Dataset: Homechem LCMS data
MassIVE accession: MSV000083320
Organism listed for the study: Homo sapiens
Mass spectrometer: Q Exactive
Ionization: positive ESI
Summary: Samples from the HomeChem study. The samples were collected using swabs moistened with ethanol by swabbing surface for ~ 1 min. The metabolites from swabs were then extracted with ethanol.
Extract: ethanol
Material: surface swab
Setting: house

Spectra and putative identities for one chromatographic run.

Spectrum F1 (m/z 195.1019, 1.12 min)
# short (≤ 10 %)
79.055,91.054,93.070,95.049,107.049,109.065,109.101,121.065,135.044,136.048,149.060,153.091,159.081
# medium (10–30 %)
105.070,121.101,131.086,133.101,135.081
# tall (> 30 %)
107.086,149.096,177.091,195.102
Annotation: Composition C11H15O3+; not identified further.
Fragment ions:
- 79.055 C6H7+
- 91.054 C7H7+
- 93.070 C7H9+
- 95.049 C6H7O+
- 105.070 C8H9+ (C3H6O3 lost)
- 107.049 C7H7O+ (C4H8O2 lost)
- 107.086 C8H11+ (C3H4O3 lost)
- 109.065 C7H9O+ (C4H6O2 lost)
- 109.101 C8H13+ (C3H2O3 lost)
- 121.065 C8H9O+ (C3H6O2 lost)
- 121.101 C9H13+ (C2H2O3 lost)
- 131.086 C10H11+ (CH2O2 + H2O lost)
- 133.101 C10H13+ (CH2O3 lost)
- 135.044 C8H7O2+ (C3H8O lost)
- 135.081 C9H11O+ (C2H4O2 lost)
- 149.060 C9H9O2+ (C2H6O lost)
- 149.096 C10H13O+ (CH2O2 lost)
- 153.091 C9H13O2+ (C2H2O lost)
- 159.081 C11H11O+ (2 H2O lost)
- 177.091 C11H13O2+ (H2O lost)
- 195.102 C11H15O3+ precursor

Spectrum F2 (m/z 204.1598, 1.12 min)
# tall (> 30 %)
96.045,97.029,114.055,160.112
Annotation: Composition C10H22NO3+; not identified further.
Fragment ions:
- 96.045 C5H6NO+
- 97.029 C5H5O2+

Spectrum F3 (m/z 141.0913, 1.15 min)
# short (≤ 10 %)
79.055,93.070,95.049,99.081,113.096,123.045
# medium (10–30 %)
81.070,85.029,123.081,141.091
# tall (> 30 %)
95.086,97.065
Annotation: Composition C8H13O2+; not identified further.
Fragment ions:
- 81.070 C6H9+ (C2H4O2 lost)
- 85.029 C4H5O2+ (C4H8 lost)
- 95.049 C6H7O+ (C2H6O lost)
- 95.086 C7H11+ (CH2O2 lost)
- 97.065 C6H9O+ (C2H4O lost)
- 99.081 C6H11O+ (C2H2O lost)
- 113.096 C7H13O+ (CO lost)
- 123.081 C8H11O+ (H2O lost)
- 141.091 C8H13O2+ precursor

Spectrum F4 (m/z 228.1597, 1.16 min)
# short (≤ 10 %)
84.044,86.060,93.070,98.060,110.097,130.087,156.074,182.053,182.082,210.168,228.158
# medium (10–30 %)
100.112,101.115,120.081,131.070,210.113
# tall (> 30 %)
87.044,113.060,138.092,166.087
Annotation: Composition C12H22NO3+; not identified further.
Fragment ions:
- 86.060 C4H8NO+
- 87.044 C4H7O2+
- 98.060 C5H8NO+
- 100.112 C6H14N+
- 110.097 C7H12N+
- 113.060 C6H9O2+
- 120.081 C8H10N+
- 131.070 C6H11O3+ (C6H11N lost)
- 138.092 C8H12NO+ (C4H10O2 lost)
- 166.087 C9H12NO2+ (C3H10O lost)
- 228.158 C12H22NO3+ precursor

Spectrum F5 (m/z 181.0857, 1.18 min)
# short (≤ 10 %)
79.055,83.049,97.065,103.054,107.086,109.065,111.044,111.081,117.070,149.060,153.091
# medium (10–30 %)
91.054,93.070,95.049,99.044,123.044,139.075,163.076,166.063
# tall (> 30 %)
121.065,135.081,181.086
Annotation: Composition C10H13O3+; not identified further.
Fragment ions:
- 79.055 C6H7+
- 83.049 C5H7O+ (C5H6O2 lost)
- 91.054 C7H7+ (C3H6O3 lost)
- 93.070 C7H9+ (C3H4O3 lost)
- 95.049 C6H7O+ (C4H6O2 lost)
- 97.065 C6H9O+ (C4H4O2 lost)
- 99.044 C5H7O2+ (C5H6O lost)
- 103.054 C8H7+ (C2H6O3 lost)
- 107.086 C8H11+ (C2H2O3 lost)
- 109.065 C7H9O+ (C3H4O2 lost)
- 111.044 C6H7O2+ (C4H6O lost)
- 111.081 C7H11O+ (C3H2O2 lost)
- 117.070 C9H9+ (CH2O2 + H2O lost)
- 121.065 C8H9O+ (C2H4O2 lost)
- 123.044 C7H7O2+ (C3H6O lost)
- 135.081 C9H11O+ (CH2O2 lost)
- 139.075 C8H11O2+ (C2H2O lost)
- 149.060 C9H9O2+ (CH4O lost)
- 153.091 C9H13O2+ (CO lost)
- 163.076 C10H11O2+ (H2O lost)
- 166.063 C9H10O3+•
- 181.086 C10H13O3+ precursor

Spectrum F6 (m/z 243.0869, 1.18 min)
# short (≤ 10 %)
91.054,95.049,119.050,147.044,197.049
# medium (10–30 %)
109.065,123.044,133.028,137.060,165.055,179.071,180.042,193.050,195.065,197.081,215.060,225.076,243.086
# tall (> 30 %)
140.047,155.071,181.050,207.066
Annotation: Likely formula C11H14O6 ([M+H]+, ion C11H15O6+). Likely class: Organooxygen compounds.
Ranked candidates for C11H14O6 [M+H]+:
- 2,3-dihydroxy-1-(4-hydroxy-3,5-dimethoxyphenyl)propan-1-one, COc1cc(C(=O)C(O)CO)cc(OC)c1O, p=0.48
- methyl 2-hydroxy-2-(4-hydroxy-3,5-dimethoxyphenyl)acetate, COC(=O)C(O)c1cc(OC)c(O)c(OC)c1, p=0.04
- something else, p=0.48
Fragment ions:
- 91.054 C7H7+
- 95.049 C6H7O+
- 109.065 C7H9O+
- 119.050 C8H7O+
- 123.044 C7H7O2+
- 133.028 C8H5O2+
- 137.060 C8H9O2+
- 140.047 C7H8O3+•
- 147.044 C9H7O2+ (C2H8O4 lost)
- 155.071 C8H11O3+ (C3H4O3 lost)
- 165.055 C9H9O3+ (C2H6O3 lost)
- 179.071 C10H11O3+ (CH2O2 + H2O lost)
- 180.042 C9H8O4+•
- 181.050 C9H9O4+ (C2H6O2 lost)
- 193.050 C10H9O4+ (CH6O2 lost)
- 195.065 C10H11O4+ (CH4O2 lost)
- 197.081 C10H13O4+ (CH2O2 lost)
- 207.066 C11H11O4+ (2 H2O lost)
- 225.076 C11H13O5+ (H2O lost)
- 243.086 C11H15O6+ precursor

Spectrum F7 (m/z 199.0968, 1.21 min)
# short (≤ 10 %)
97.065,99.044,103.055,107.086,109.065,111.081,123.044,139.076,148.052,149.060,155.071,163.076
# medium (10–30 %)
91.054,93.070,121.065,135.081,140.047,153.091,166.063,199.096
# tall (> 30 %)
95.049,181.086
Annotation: Likely formula C10H14O4 ([M+H]+, ion C10H15O4+).
Fragment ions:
- 91.054 C7H7+
- 93.070 C7H9+
- 95.049 C6H7O+
- 97.065 C6H9O+
- 99.044 C5H7O2+
- 103.055 C8H7+ (C2H8O4 lost)
- 109.065 C7H9O+ (C3H6O3 lost)
- 111.081 C7H11O+ (C3H4O3 lost)
- 121.065 C8H9O+ (C2H6O3 lost)
- 123.044 C7H7O2+ (C3H8O2 lost)
- 135.081 C9H11O+ (CH2O2 + H2O lost)
- 139.076 C8H11O2+ (C2H4O2 lost)
- 140.047 C7H8O3+•
- 149.060 C9H9O2+ (CH6O2 lost)
- 153.091 C9H13O2+ (CH2O2 lost)
- 163.076 C10H11O2+ (2 H2O lost)
- 166.063 C9H10O3+•
- 181.086 C10H13O3+ (H2O lost)
- 199.096 C10H15O4+ precursor

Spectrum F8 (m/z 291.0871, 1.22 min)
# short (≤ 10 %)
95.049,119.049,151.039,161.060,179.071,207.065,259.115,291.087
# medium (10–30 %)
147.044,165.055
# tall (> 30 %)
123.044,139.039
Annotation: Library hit: epicatechin; C15H14O6; [M+H]+; Oc1cc(O)c2c(c1)OC(c1ccc(O)c(O)c1)C(O)C2. Ambiguous: 3`,4,4`,5,7-Pentahydroxyflavan (Oc1cc(O)c2c(c1)OC(c1ccc(O)c(O)c1)CC2O) fits too.
Fragment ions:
- 95.049 C6H7O+
- 119.049 C8H7O+
- 123.044 C7H7O2+
- 139.039 C7H7O3+
- 147.044 C9H7O2+
- 151.039 C8H7O3+
- 161.060 C10H9O2+
- 165.055 C9H9O3+
- 179.071 C10H11O3+
- 207.065 C11H11O4+ (C4H4O2 lost)
- 291.087 C15H15O6+ precursor

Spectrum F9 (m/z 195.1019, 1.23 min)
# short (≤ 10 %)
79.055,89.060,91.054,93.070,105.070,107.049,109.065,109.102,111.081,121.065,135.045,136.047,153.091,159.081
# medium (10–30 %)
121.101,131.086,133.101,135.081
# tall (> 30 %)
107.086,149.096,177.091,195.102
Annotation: Composition C11H15O3+; not identified further.
Fragment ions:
- 79.055 C6H7+
- 91.054 C7H7+
- 93.070 C7H9+
- 105.070 C8H9+ (C3H6O3 lost)
- 107.049 C7H7O+ (C4H8O2 lost)
- 107.086 C8H11+ (C3H4O3 lost)
- 109.065 C7H9O+ (C4H6O2 lost)
- 109.102 C8H13+ (C3H2O3 lost)
- 111.081 C7H11O+ (C4H4O2 lost)
- 121.065 C8H9O+ (C3H6O2 lost)
- 121.101 C9H13+ (C2H2O3 lost)
- 131.086 C10H11+ (CH2O2 + H2O lost)
- 133.101 C10H13+ (CH2O3 lost)
- 135.045 C8H7O2+ (C3H8O lost)
- 135.081 C9H11O+ (C2H4O2 lost)
- 149.096 C10H13O+ (CH2O2 lost)
- 153.091 C9H13O2+ (C2H2O lost)
- 159.081 C11H11O+ (2 H2O lost)
- 177.091 C11H13O2+ (H2O lost)
- 195.102 C11H15O3+ precursor

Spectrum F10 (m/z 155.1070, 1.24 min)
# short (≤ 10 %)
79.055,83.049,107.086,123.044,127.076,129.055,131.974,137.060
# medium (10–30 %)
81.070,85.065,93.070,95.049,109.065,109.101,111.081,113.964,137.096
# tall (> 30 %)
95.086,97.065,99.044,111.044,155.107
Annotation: Composition C9H15O2+; not identified further.
Fragment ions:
- 79.055 C6H7+ (C3H8O2 lost)
- 81.070 C6H9+ (C3H6O2 lost)
- 83.049 C5H7O+ (C4H8O lost)
- 85.065 C5H9O+ (C4H6O lost)
- 93.070 C7H9+ (C2H6O2 lost)
- 95.049 C6H7O+ (C3H8O lost)
- 95.086 C7H11+ (C2H4O2 lost)
- 97.065 C6H9O+ (C3H6O lost)
- 99.044 C5H7O2+ (C4H8 lost)
- 107.086 C8H11+ (CH4O2 lost)
- 109.065 C7H9O+ (C2H6O lost)
- 109.101 C8H13+ (CH2O2 lost)
- 111.044 C6H7O2+ (C3H8 lost)
- 111.081 C7H11O+ (C2H4O lost)
- 127.076 C7H11O2+ (C2H4 lost)
- 137.096 C9H13O+ (H2O lost)
- 155.107 C9H15O2+ precursor

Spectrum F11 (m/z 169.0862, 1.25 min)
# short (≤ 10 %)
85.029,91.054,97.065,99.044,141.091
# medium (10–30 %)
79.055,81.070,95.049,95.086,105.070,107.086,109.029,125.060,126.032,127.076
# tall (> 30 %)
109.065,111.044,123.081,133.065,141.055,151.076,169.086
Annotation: Composition C9H13O3+; not identified further.
Fragment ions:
- 79.055 C6H7+ (C3H6O3 lost)
- 81.070 C6H9+ (C3H4O3 lost)
- 85.029 C4H5O2+ (C5H8O lost)
- 91.054 C7H7+ (C2H6O3 lost)
- 95.049 C6H7O+ (C3H6O2 lost)
- 95.086 C7H11+ (C2H2O3 lost)
- 97.065 C6H9O+ (C3H4O2 lost)
- 99.044 C5H7O2+ (C4H6O lost)
- 105.070 C8H9+ (CH2O2 + H2O lost)
- 107.086 C8H11+ (CH2O3 lost)
- 109.029 C6H5O2+ (C3H8O lost)
- 109.065 C7H9O+ (C2H4O2 lost)
- 111.044 C6H7O2+ (C3H6O lost)
- 123.081 C8H11O+ (CH2O2 lost)
- 125.060 C7H9O2+ (C2H4O lost)
- 126.032 C6H6O3+•
- 127.076 C7H11O2+ (C2H2O lost)
- 133.065 C9H9O+ (2 H2O lost)
- 141.055 C7H9O3+ (C2H4 lost)
- 141.091 C8H13O2+ (CO lost)
- 151.076 C9H11O2+ (H2O lost)
- 169.086 C9H13O3+ precursor

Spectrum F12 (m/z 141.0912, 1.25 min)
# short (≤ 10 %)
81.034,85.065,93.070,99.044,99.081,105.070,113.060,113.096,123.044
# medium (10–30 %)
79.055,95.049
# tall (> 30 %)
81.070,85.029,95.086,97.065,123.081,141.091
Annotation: Composition C8H13O2+; not identified further.
Ranked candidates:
- 3-(oxan-2-yl)propanoic acid, O=C(O)CCC1CCCCO1 as [M+H-H2O]+, p=0.11
- Dimedone, CC1(C)CC(=O)CC(=O)C1 as [M+H]+, p=0.10
- 5-(1-hydroxy-2-methylpropyl)oxolan-2-one, CC(C)C(O)C1CCC(=O)O1 as [M+H-H2O]+, p=0.06
- something else, p=0.73
Fragment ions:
- 79.055 C6H7+ (C2H6O2 lost)
- 81.070 C6H9+ (C2H4O2 lost)
- 85.029 C4H5O2+ (C4H8 lost)
- 93.070 C7H9+ (CH4O2 lost)
- 95.049 C6H7O+ (C2H6O lost)
- 95.086 C7H11+ (CH2O2 lost)
- 97.065 C6H9O+ (C2H4O lost)
- 99.081 C6H11O+ (C2H2O lost)
- 113.096 C7H13O+ (CO lost)
- 123.081 C8H11O+ (H2O lost)
- 141.091 C8H13O2+ precursor
